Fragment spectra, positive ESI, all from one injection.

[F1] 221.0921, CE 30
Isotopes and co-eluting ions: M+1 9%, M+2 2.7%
130.0652 19 C9H8N+ (loss of C2H5NO3)
132.0445 8 C8H6NO+ (loss of C3H7NO2)
157.0762 10 C10H9N2+ (loss of CH2O2 + H2O)
158.0601 37 C10H8NO+ (loss of CH5NO2)
175.0867 100 C10H11N2O+ (loss of CH2O2)
203.0808 5 C11H11N2O2+ (loss of H2O)
204.0654 5 C11H10NO3+ (loss of NH3)
221.0921 30 C11H13N2O3+ (precursor)
Assignment: Likely formula C11H12N2O3 ([M+H]+, ion C11H13N2O3+). Likely class: Indoles and derivatives. Observed at 1.6 min.
Chance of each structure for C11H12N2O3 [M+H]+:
- Oxindolylalanine, NC(CC1C(=O)Nc2ccccc21)C(=O)O, p=38%
- O=C(O)C1CC2c3ccccc3NOC2N1, p=4%
- 2-(3-amino-2-oxo-3,4-dihydro-1H-quinolin-4-yl)acetic acid, NC1C(=O)Nc2ccccc2C1CC(=O)O, p=4%
- O=C(O)C1CC2(O)c3ccccc3NC2N1, p=3%
- not listed, p=51%

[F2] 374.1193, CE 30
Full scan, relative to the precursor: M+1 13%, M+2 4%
84.0449 49 C4H6NO+
84.0813 13 C5H10N+
86.0970 10 C5H12N+
88.0397 14 C3H6NO2+
102.0551 64 C4H8NO2+
129.1024 10 C6H13N2O+
130.0500 39 C5H8NO3+
148.0605 100 C5H10NO4+
181.0609 33 C8H9N2O3+
199.0715 18 C8H11N2O4+
227.0663 45 C9H11N2O5+
310.1035 12 C13H16N3O6+ (loss of CH2O2 + H2O)
338.0974 15 C14H16N3O7+ (loss of 2 H2O)
356.1073 10
Assignment: Likely formula C14H19N3O9 ([M+H]+, ion C14H20N3O9+). Observed at 1.6 min.
Chance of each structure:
- O=C(O)CCC(NC(=O)C(CC(=O)O)NC(=O)C1CCC(=O)N1)C(=O)O as [M+H]+ (in silico), p=13%
- Glu-Asp-Glu, NC(CCC(=O)O)C(=O)NC(CC(=O)O)C(=O)NC(CCC(=O)O)C(=O)O as [M+H-H2O]+, p=7%
- not listed, p=80%

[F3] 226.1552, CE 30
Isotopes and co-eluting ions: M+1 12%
70.0652 5 C4H8N+
84.0812 6 C5H10N+
125.0710 12 C6H9N2O+
181.1338 4 C10H17N2O+ (loss of CH3NO)
209.1285 100 C11H17N2O2+ (loss of NH3)
226.1550 99 C11H20N3O2+ (precursor)
Assignment: Likely formula C11H19N3O2 ([M+H]+, ion C11H20N3O2+). Observed at 1.6 min.
Chance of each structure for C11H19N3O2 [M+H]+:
- NCCCCC1NC(=O)C2CCCN2C1=O, p=30%
- not listed, p=70%

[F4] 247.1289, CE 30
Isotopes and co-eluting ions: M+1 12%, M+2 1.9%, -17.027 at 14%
84.0449 6 C4H6NO+
86.0968 100 C5H12N+
100.0758 8
101.0598 13
118.0862 21 C5H12NO2+
130.0501 4 C5H8NO3+
184.0971 3 C9H14NO3+ (loss of CH5NO2)
229.1384 3
230.1018 13 C10H16NO5+ (loss of NH3)
247.1291 40 C10H19N2O5+ (precursor)
Assignment: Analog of gamma-Glutamylleucine (CC(C)CC(NC(=O)CCC(N)C(=O)O)C(=O)O); mass difference -14.0157, -CH2. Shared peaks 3, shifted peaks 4. That gives C10H18N2O5 ([M+H]+). Most simply one CH2 fewer (demethylated form or lower homolog), position undetermined. The scaffold is a hypothesis. Observed at 1.7 min.

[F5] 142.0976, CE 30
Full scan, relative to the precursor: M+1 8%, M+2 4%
56.9425 7
58.0654 17 C3H8N+ (loss of C3H4N2O)
72.0808 59 C4H10N+ (loss of C2H2N2O)
72.9370 3
90.9480 2
96.0445 3 C5H6NO+ (loss of CH6N2)
97.9690 7
100.0758 3 C5H10NO+ (loss of CH2N2)
113.9637 31
114.0550 9
114.1026 21 C5H12N3+ (loss of CO)
124.0393 5
131.9743 3
142.0976 100 C6H12N3O+ (precursor)
Assignment: Composition C6H12N3O+; not identified further. Observed at 1.7 min.
Chance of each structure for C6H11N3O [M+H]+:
- 2-imino-1,5,5-trimethylimidazolidin-4-one, CN1C(=N)NC(=O)C1(C)C, p=31%
- not listed, p=69%

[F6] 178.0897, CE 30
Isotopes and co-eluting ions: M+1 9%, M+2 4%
58.0654 5 C3H8N+
61.0108 4
84.0812 13 C5H10N+ (loss of C2H6O2S)
87.0267 5 C4H7S+ (loss of C3H9NO2)
102.0551 7 C4H8NO2+ (loss of C3H8S)
130.0864 18 C6H12NO2+ (loss of CH4S)
132.0842 26 C6H14NS+ (loss of CH2O2)
133.0318 100 C5H9O2S+ (loss of C2H7N)
178.0896 48 C7H16NO2S+ (precursor)
Assignment: Likely formula C7H15NO2S ([M+H]+, ion C7H16NO2S+). Observed at 1.7 min.
Chance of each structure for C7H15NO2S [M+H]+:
- 2-(dimethylamino)-4-methylsulfanylbutanoic acid, CSCCC(C(=O)O)N(C)C, p=35%
- 2-(ethylamino)-4-methylsulfanylbutanoic acid, CCNC(CCSC)C(=O)O, p=6%
- not listed, p=59%

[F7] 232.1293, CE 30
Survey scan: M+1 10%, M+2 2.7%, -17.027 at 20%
72.0808 15 C4H10N+
87.0557 35 C3H7N2O+
98.0238 15 C4H4NO2+
118.0862 12 C5H12NO2+
127.0866 35 C6H11N2O+
144.0292 100 C5H6NO4+ (loss of C4H12N2)
152.0707 79 C8H10NO2+ (loss of CH8N2O2)
169.0974 7 C8H13N2O2+ (loss of CH5NO2)
173.0922 42 C7H13N2O3+ (loss of C2H5NO)
186.1239 23 C8H16N3O2+ (loss of CH2O2)
190.0347 39
198.0762 84
215.1028 62 C9H15N2O4+ (loss of NH3)
232.1297 20 C9H18N3O4+ (precursor)
Assignment: Likely formula C9H17N3O4 ([M+H]+, ion C9H18N3O4+). Observed at 1.7 min.
Chance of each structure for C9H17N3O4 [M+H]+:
- Asn-Val, CC(C)C(NC(=O)C(N)CC(N)=O)C(=O)O, p=49%
- not listed, p=51%

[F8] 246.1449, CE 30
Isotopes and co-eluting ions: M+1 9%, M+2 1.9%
72.0808 23 C4H10N+
74.0600 4 C3H8NO+
83.0609 22 C4H7N2+
84.0449 24 C4H6NO+
84.0813 5 C5H10N+
101.0712 6 C4H9N2O+
118.0862 22 C5H12NO2+
129.1020 4
182.1290 11 C9H16N3O+ (loss of CH2O2 + H2O)
183.1130 47 C9H15N2O2+ (loss of CH5NO2)
211.1079 4 C10H15N2O3+ (loss of H2O + NH3)
228.1345 100 C10H18N3O3+ (loss of H2O)
229.1185 56 C10H17N2O4+ (loss of NH3)
246.1456 11 C10H20N3O4+ (precursor)
Assignment: Likely formula C10H19N3O4 ([M+H]+, ion C10H20N3O4+). Likely class: Carboxylic acids and derivatives. Observed at 1.7 min.
Chance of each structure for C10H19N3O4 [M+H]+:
- Glutaminyl-Valine, CC(C)C(NC(=O)C(N)CCC(N)=O)C(=O)O, p=45%
- not listed, p=55%

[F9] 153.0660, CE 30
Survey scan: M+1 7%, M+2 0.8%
136.0394 100 C7H6NO2+ (loss of NH3)
153.0661 98 C7H9N2O2+ (precursor)
Assignment: Composition C7H9N2O2+; not identified further. Possibly formed in the source. Observed at 1.7 min.

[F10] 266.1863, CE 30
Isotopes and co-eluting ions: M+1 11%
70.0652 3
84.0812 100 C5H10N+
86.0968 9 C5H12N+
114.0662 9 C4H8N3O+
130.0863 51 C6H12NO2+
137.1074 27 C8H13N2+
266.1863 77 C14H24N3O2+ (precursor)
Assignment: Composition C14H24N3O2+; not identified further. Observed at 1.7 min.

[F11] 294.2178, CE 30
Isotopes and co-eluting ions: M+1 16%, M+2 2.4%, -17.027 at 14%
72.0808 64 C4H10N+
84.0813 12 C5H10N+
86.0969 7 C5H12N+
107.0491 7 C7H7O+
144.1020 10 C7H14NO2+
206.0930 16
206.1173 100 C12H16NO2+ (loss of C4H12N2)
223.1442 12 C12H19N2O2+ (loss of C4H9N)
230.1391 11
248.1035 5
258.1335 8
276.1439 29
277.1911 50 C16H25N2O2+ (loss of NH3)
294.2172 77 C16H28N3O2+ (precursor)
Assignment: Likely formula C16H27N3O2 ([M+H]+, ion C16H28N3O2+). Observed at 1.7 min.
Chance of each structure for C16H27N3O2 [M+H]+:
- NCCCCNCCCNC(=O)CCc1ccc(O)cc1 (in silico), p=9%
- NCCCNCCCCNC(=O)CCc1ccc(O)cc1 (in silico), p=3%
- not listed, p=88%

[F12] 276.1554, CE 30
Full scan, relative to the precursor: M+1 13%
60.0446 9 C2H6NO+
72.0808 31 C4H10N+
84.0812 7 C5H10N+
86.0969 56 C5H12N+
87.0557 7 C3H7N2O+
114.0914 7 C6H12NO+
129.1023 22 C6H13N2O+
157.0973 9 C7H13N2O2+
159.1129 100 C7H15N2O2+
163.0717 6 C5H11N2O4+
171.1129 10 C8H15N2O2+
187.1078 51 C8H15N2O3+ (loss of C3H7NO2)
230.1392 11
258.1418 13
Assignment: Likely formula C11H21N3O5 ([M+H]+, ion C11H22N3O5+). Observed at 1.7 min.

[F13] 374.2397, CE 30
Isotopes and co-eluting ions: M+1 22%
70.0652 2 C4H8N+
84.0813 14 C5H10N+
86.0969 13 C5H12N+
129.1023 18 C6H13N2O+
130.0864 7 C6H12NO2+
143.1181 21 C7H15N2O+
147.1129 8 C6H15N2O2+
171.1129 4 C8H15N2O2+
186.1238 7 C8H16N3O2+
187.1080 3 C8H15N2O3+
193.0975 2 C10H13N2O2+
204.1345 24 C8H18N3O3+
339.2032 4 C16H27N4O4+ (loss of H2O + NH3)
374.2402 100 C16H32N5O5+ (precursor)
Assignment: Likely formula C16H31N5O5 ([M+H]+, ion C16H32N5O5+). Likely class: Polypeptides. Observed at 1.7 min.
Chance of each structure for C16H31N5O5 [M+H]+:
- CC(C)CC(NC(=O)CN)C(=O)NCC(=O)NC(CCCCN)C(=O)O (in silico), p=19%
- not listed, p=81%

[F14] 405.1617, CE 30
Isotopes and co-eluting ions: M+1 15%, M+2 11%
55.0546 4 C4H7+
72.0808 100 C4H10N+
84.0814 3
127.0499 3
129.1023 4 C6H13N2O+
145.0610 7 C5H9N2O3+
173.0559 8 C6H9N2O4+
226.1187 10 C10H16N3O3+
227.1027 9 C10H15N2O4+
233.1132 12 C9H17N2O5+
244.1294 22 C10H18N3O4+
254.1138 5 C11H16N3O4+
272.1241 27 C11H18N3O5+
405.1626 12 C15H25N4O9+ (precursor)
Assignment: Likely formula C15H24N4O9 ([M+H]+, ion C15H25N4O9+). Observed at 1.7 min.

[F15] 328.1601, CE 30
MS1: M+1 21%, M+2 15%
69.0336 25 C4H5O+
70.0652 16
75.0443 25 C3H7O2+
84.0813 14
85.0289 23 C4H5O2+
87.0445 100 C4H7O2+
97.0286 25 C5H5O2+
111.0440 79 C6H7O2+
116.0701 8
129.0547 51 C6H9O3+
147.0653 30 C6H11O4+
173.0811 16 C8H13O4+
257.1016 15 C12H17O6+ (loss of H9NO3)
328.1557 11
Assignment: Composition C12H26NO9+; not identified further. Observed at 1.7 min.

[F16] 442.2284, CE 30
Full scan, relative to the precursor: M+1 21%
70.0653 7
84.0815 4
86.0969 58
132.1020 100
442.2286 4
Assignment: Precursor ion composition C18H36NO11+; no structure assigned. Observed at 1.7 min.

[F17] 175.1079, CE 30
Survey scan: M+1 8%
72.0808 100 C4H10N+
118.0862 85 C5H12NO2+ (loss of C2H3NO)
129.1023 93 C6H13N2O+ (loss of CH2O2)
157.0972 4 C7H13N2O2+ (loss of H2O)
175.1071 9 C7H15N2O3+ (precursor)
Assignment: [M+H]+ of Gly-Val (C7H14N2O3); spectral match. CC(C)C(N=C(O)CN)C(=O)O Could also be CC(CC(N)=O)NC(C)C(=O)O. Observed at 1.7 min.

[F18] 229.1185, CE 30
58.0655 11 C3H8N+
60.0810 24 C3H10N+
70.0651 35 C4H8N+
114.0548 6 C5H8NO2+
124.0756 12 C7H10NO+
142.0863 100 C7H12NO2+ (loss of C3H5NO2)
147.0917 7 C9H11N2+ (loss of CH6O4)
151.0866 9 C8H11N2O+ (loss of C2H6O3)
170.0809 8 C8H12NO3+ (loss of C2H5NO)
175.0869 14 C10H11N2O+ (loss of 3 H2O)
193.0972 21 C10H13N2O2+ (loss of 2 H2O)
211.1078 20 C10H15N2O3+ (loss of H2O)
229.1189 76 C10H17N2O4+ (precursor)
Assignment: Composition C10H17N2O4+; not identified further. Observed at 1.7 min.

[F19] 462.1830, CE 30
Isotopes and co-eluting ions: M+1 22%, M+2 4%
70.0288 12 C3H4NO+
72.0808 48 C4H10N+
127.0502 13 C5H7N2O2+
145.0609 19 C5H9N2O3+
173.0559 51 C6H9N2O4+
175.1078 12 C7H15N2O3+
187.1078 24 C8H15N2O3+
198.0874 10 C8H12N3O3+
215.1030 8 C9H15N2O4+
288.0827 100 C10H14N3O7+
341.1458 9 C14H21N4O6+
359.1561 61 C14H23N4O7+
387.1510 63 C15H23N4O8+ (loss of C2H5NO2)
462.1833 16 C17H28N5O10+ (precursor)
Assignment: Likely formula C17H27N5O10 ([M+H]+, ion C17H28N5O10+). Observed at 1.8 min.

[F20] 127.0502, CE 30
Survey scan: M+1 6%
54.0344 1 C3H4N+ (loss of C2H3NO2)
56.0497 1 C3H6N+ (loss of C2HNO2)
82.0291 1 C4H4NO+ (loss of CH3NO)
84.0449 6 C4H6NO+ (loss of HNCO)
99.0442 1
109.0396 5 C5H5N2O+ (loss of H2O)
110.0236 22 C5H4NO2+ (loss of NH3)
127.0502 100 C5H7N2O2+ (precursor)
Assignment: C5H6N2O2, seen as [M+H]+. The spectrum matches Thymine, Cc1cnc(O)nc1O (MSI level 2). Observed at 1.8 min.

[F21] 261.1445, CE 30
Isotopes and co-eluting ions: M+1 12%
69.0700 5 C5H9+
84.0813 4 C5H10N+
86.0969 100 C5H12N+
148.0606 18 C5H10NO4+
261.1448 31 C11H21N2O5+ (precursor)
Assignment: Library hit: Leu-Glu; C11H20N2O5; [M+H]+; CC(C)CC(N)C(=O)NC(CCC(=O)O)C(=O)O. Could also be Isoleucylglutamate (CCC(C)C(N)C(=O)NC(CCC(=O)O)C(=O)O). Observed at 1.8 min.

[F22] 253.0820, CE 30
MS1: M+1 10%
84.0812 3 C5H10N+
86.0968 4
118.0650 9 C8H8N+
129.1023 2
144.0444 4 C9H6NO+
149.0712 2 C8H9N2O+
161.0710 20 C9H9N2O+ (loss of C2H4O4)
172.0393 11 C10H6NO2+ (loss of CH7NO3)
193.0611 4 C9H9N2O3+ (loss of C2H4O2)
201.1233 3
207.0765 18 C10H11N2O3+ (loss of CH2O2)
208.0604 3 C10H10NO4+ (loss of CH3NO)
235.0715 3 C11H11N2O4+ (loss of H2O)
253.0819 100 C11H13N2O5+ (precursor)
Assignment: Composition C11H13N2O5+; not identified further. Observed at 1.8 min.

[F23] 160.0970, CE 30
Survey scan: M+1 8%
86.0605 7 C4H8NO+ (loss of C3H6O2)
98.0602 55 C5H8NO+ (loss of C2H6O2)
113.9636 4
124.0758 10 C7H10NO+ (loss of 2 H2O)
142.0864 100 C7H12NO2+ (loss of H2O)
160.0969 43 C7H14NO3+ (precursor)
Assignment: Likely formula C7H13NO3 ([M+H]+, ion C7H14NO3+). Observed at 1.8 min.
Chance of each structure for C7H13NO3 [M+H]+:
- 1-(2,3-dihydroxypropyl)pyrrolidin-2-one, O=C1CCCN1CC(O)CO (in silico), p=17%
- not listed, p=83%

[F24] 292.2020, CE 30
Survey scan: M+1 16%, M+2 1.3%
72.0808 48 C4H10N+
146.1652 5 C7H20N3+
147.0441 56 C9H7O2+
204.1020 100 C12H14NO2+ (loss of C4H12N2)
221.1286 12 C12H17N2O2+ (loss of C4H9N)
275.1753 62 C16H23N2O2+ (loss of NH3)
292.2018 90 C16H26N3O2+ (precursor)
Assignment: Likely formula C16H25N3O2 ([M+H]+, ion C16H26N3O2+). Observed at 1.8 min.
Chance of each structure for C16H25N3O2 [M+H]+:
- NCCCCNCCCNC(=O)C=Cc1ccc(O)cc1 (in silico), p=19%
- p-Coumaroyl spermidine, NCCCNCCCCNC(=O)C=Cc1ccc(O)cc1, p=13%
- not listed, p=68%

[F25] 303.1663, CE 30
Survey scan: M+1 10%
72.0808 100 C4H10N+
75.0555 17 C2H7N2O+
84.0813 11 C5H10N+
169.0611 11 C7H9N2O3+
169.0971 8 C8H13N2O2+
170.0447 12 C7H8NO4+
186.0876 22 C7H12N3O3+
186.1241 7 C8H16N3O2+
187.0717 16 C7H11N2O4+
197.0923 9 C9H13N2O3+
204.0980 26 C7H14N3O4+ (loss of C5H9NO)
214.1187 45 C9H16N3O3+ (loss of C3H7NO2)
286.1400 18 C12H20N3O5+ (loss of NH3)
303.1662 23 C12H23N4O5+ (precursor)
Assignment: Likely formula C12H22N4O5 ([M+H]+, ion C12H23N4O5+). Observed at 1.8 min.
Chance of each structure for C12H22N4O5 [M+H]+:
- Val-Asn-Ala, CC(NC(=O)C(CC(N)=O)NC(=O)C(N)C(C)C)C(=O)O, p=10%
- not listed, p=90%

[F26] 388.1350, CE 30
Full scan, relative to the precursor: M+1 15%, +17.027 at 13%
70.0653 5 C4H8N+
84.0449 72 C4H6NO+
84.0812 5 C5H10N+
102.0551 44 C4H8NO2+
110.0713 8 C5H8N3+
129.0659 5 C5H9N2O2+
130.0500 31 C5H8NO3+
148.0605 100 C5H10NO4+
167.0816 10 C8H11N2O2+
195.0767 16 C9H11N2O3+
213.0874 16 C9H13N2O4+
225.1349 8
241.0820 42 C10H13N2O5+
352.1139 9 C15H18N3O7+ (loss of 2 H2O)
Assignment: Likely formula C15H21N3O9 ([M+H]+, ion C15H22N3O9+). Observed at 1.8 min.
Chance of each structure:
- O=C(O)CCC(NC(=O)C(CCC(=O)O)NC(=O)C1CCC(=O)N1)C(=O)O as [M+H]+ (in silico), p=15%
- H-Glu-Glu-Glu-OH, NC(CCC(=O)O)C(=O)NC(CCC(=O)O)C(=O)NC(CCC(=O)O)C(=O)O as [M+H-H2O]+, p=11%
- not listed, p=74%

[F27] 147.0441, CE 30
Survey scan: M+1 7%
72.0808 11
84.0814 5
91.0546 17 C7H7+ (loss of C2O2)
112.1121 3
119.0492 77 C8H7O+ (loss of CO)
147.0441 100 C9H7O2+ (precursor)
Assignment: Composition C9H7O2+; not identified further. Observed at 1.8 min.

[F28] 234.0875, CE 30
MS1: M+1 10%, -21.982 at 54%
68.0495 7 C4H6N+
70.0652 5 C4H8N+
80.0498 5 C5H6N+
83.0608 4
86.0605 7 C4H8NO+
95.0606 53 C5H7N2+
118.0649 4 C8H8N+
145.0759 3
160.0870 18 C9H10N3+ (loss of C2H2O3)
162.1026 100 C9H12N3+ (loss of C2O3)
188.0816 12 C10H10N3O+ (loss of CH2O2)
206.0925 33 C10H12N3O2+ (loss of CO)
216.0768 15 C11H10N3O2+ (loss of H2O)
234.0873 42 C11H12N3O3+ (precursor)
Assignment: Likely formula C11H11N3O3 ([M+H]+, ion C11H12N3O3+). Likely class: Carboxylic acids and derivatives. Observed at 1.8 min.
Chance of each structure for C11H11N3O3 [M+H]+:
- O=Cc1cccn1C(Cc1cnc[nH]1)C(=O)O (in silico), p=19%
- not listed, p=81%

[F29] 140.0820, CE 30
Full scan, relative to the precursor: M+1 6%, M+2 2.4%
70.0652 18 C4H8N+ (loss of C2H2N2O)
71.0604 1 C3H7N2+ (loss of C3H3NO)
80.9453 1
111.9683 1
112.0868 8 C5H10N3+ (loss of CO)
116.9659 1
140.0819 100 C6H10N3O+ (precursor)
Assignment: Likely formula C6H9N3O ([M+H]+, ion C6H10N3O+). Observed at 1.8 min.

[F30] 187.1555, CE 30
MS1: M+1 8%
72.0808 6 C4H10N+
86.0605 2 C4H8NO+
114.1026 5 C5H12N3+ (loss of C3H7NO)
115.0866 7 C5H11N2O+ (loss of C3H8N2)
127.1230 20 C7H15N2+ (loss of CH4N2O)
128.1070 57 C7H14NO+ (loss of CH5N3)
145.1336 4 C7H17N2O+ (loss of CH2N2)
170.1289 45 C8H16N3O+ (loss of NH3)
187.1554 100 C8H19N4O+ (precursor)
Assignment: Likely formula C8H18N4O ([M+H]+, ion C8H19N4O+). Likely class: Carboxylic acids and derivatives. Observed at 1.8 min.
Chance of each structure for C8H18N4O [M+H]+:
- C3:0 Agmatine, CCC(=O)NCCCCNC(=N)N, p=38%
- CC(=O)CNCCCCNC(=N)N, p=12%
- CCC(=O)NC(=N)NCCCCN (in silico), p=4%
- not listed, p=46%

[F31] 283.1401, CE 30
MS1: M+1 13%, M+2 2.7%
70.0652 3 C4H8N+
84.0813 3 C5H10N+
116.0706 2 C5H10NO2+
126.0662 4 C5H8N3O+
150.1026 4 C8H12N3+
178.0975 42 C9H12N3O+
180.1131 4 C9H14N3O+
196.1081 4 C9H14N3O2+ (loss of C3H5NO2)
206.0929 3 C10H12N3O2+ (loss of C2H7NO2)
223.1191 14 C10H15N4O2+ (loss of C2H4O2)
241.1296 15 C10H17N4O3+ (loss of C2H2O)
255.1453 4 C11H19N4O3+ (loss of CO)
265.1298 11 C12H17N4O3+ (loss of H2O)
283.1400 100 C12H19N4O4+ (precursor)
Assignment: Likely formula C12H18N4O4 ([M+H]+, ion C12H19N4O4+). Observed at 1.8 min.

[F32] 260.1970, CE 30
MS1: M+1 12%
72.0808 7
84.0812 100 C5H10N+
86.0969 10 C5H12N+
101.1074 5 C5H13N2+
129.1022 22 C6H13N2O+
130.0864 5 C6H12NO2+
143.1180 8
147.1128 13 C6H15N2O2+
171.1128 6
243.1704 18 C12H23N2O3+ (loss of NH3)
260.1968 79 C12H26N3O3+ (precursor)
Assignment: Level 2: H-Lys-Leu-OH | C12H25N3O3 | [M+H]+ | C(CCN)CC(N)C(=O)NC(CC(C)C)C(=O)O Alternative with the same formula: Lysyl-Isoleucine (CCC(C)C(NC(=O)C(N)CCCCN)C(=O)O). Observed at 1.8 min.

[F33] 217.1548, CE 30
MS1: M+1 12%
70.0652 4
71.0491 10 C4H7O+
84.0812 77 C5H10N+
112.0757 5 C6H10NO+
114.0550 7
129.1022 92 C6H13N2O+ (loss of C4H8O2)
130.0864 40 C6H12NO2+ (loss of C4H9NO)
147.1129 35 C6H15N2O2+ (loss of C4H6O)
154.1225 11 C9H16NO+ (loss of CH5NO2)
171.1494 9 C9H19N2O+ (loss of CH2O2)
181.1337 7 C10H17N2O+ (loss of 2 H2O)
199.1443 12 C10H19N2O2+ (loss of H2O)
200.1279 6 C10H18NO3+ (loss of NH3)
217.1548 100 C10H21N2O3+ (precursor)
Assignment: Level 2: Lys-C4:0 | C10H20N2O3 | [M+H]+ | CCCC(=O)NC(CCCCN)C(=O)O Ambiguous: C4:0 N-Acyl Lysine (CCCC(=O)NCCCCC(N)C(=O)O) fits too. Observed at 1.8 min.

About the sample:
Instrument: Thermo Q Exactive Orbitrap
Preparation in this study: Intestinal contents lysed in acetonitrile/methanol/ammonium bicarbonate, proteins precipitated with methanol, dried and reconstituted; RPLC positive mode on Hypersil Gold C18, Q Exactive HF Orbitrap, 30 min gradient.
Run type: pooled QC
Sample: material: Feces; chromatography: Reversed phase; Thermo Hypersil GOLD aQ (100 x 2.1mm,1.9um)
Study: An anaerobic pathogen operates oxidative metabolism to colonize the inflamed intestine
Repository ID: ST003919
